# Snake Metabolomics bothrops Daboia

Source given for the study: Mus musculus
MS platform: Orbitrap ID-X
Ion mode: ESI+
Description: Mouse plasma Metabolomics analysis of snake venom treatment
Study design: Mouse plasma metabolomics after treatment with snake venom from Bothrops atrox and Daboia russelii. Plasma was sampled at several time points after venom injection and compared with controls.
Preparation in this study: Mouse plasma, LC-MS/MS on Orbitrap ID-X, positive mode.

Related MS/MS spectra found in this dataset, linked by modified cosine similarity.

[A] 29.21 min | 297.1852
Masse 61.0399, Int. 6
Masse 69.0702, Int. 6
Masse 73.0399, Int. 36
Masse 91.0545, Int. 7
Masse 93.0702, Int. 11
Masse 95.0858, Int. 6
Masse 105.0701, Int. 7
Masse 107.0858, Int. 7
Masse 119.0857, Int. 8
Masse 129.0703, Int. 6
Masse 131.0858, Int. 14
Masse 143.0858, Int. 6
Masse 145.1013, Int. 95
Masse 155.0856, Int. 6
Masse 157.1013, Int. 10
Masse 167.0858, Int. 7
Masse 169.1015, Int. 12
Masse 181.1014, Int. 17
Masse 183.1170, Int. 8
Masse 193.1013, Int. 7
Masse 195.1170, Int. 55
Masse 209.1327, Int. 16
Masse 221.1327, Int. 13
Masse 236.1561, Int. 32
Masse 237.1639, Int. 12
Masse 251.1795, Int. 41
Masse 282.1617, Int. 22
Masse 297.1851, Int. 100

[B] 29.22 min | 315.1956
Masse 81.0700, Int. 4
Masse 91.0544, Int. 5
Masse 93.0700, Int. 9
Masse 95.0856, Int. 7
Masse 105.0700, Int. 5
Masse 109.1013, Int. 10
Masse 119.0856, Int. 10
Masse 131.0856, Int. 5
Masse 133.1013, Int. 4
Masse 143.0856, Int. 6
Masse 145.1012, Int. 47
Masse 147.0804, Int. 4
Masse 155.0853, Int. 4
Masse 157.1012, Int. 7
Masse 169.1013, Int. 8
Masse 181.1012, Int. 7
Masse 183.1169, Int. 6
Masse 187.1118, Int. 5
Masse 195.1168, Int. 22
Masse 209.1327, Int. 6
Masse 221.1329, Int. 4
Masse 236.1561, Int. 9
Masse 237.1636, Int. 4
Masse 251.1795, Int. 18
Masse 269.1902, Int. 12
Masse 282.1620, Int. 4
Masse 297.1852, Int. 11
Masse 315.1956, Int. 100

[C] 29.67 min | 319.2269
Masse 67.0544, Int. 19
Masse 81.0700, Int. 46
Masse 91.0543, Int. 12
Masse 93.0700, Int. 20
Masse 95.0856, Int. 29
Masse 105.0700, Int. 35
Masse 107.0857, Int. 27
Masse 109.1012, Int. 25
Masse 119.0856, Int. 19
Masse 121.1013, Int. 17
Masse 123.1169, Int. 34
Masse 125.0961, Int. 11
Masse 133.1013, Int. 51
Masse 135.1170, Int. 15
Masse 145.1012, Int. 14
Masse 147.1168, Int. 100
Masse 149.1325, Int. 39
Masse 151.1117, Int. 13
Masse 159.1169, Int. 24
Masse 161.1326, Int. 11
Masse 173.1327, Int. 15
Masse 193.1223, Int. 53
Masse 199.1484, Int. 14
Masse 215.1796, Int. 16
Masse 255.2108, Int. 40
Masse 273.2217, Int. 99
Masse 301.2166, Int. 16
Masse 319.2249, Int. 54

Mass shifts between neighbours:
C - B: 4.0312 (+H4)
B - A: 18.0105 (+H2O)

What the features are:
C: C20H32O4, [M+H-H2O]+, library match (level 2). SMILES C=C1CCC2C(C)(C(=O)O)CCCC2(C)C1CCC(=CCO)CO. (Lipids and lipid-like molecules > Prenol lipids)
B: Ion formula C20H27O3+; adduct and structure open. Class: Prenol lipids. (p = 1.00)
A: Ion formula C20H25O2+; adduct and structure open. (p = 0.98)
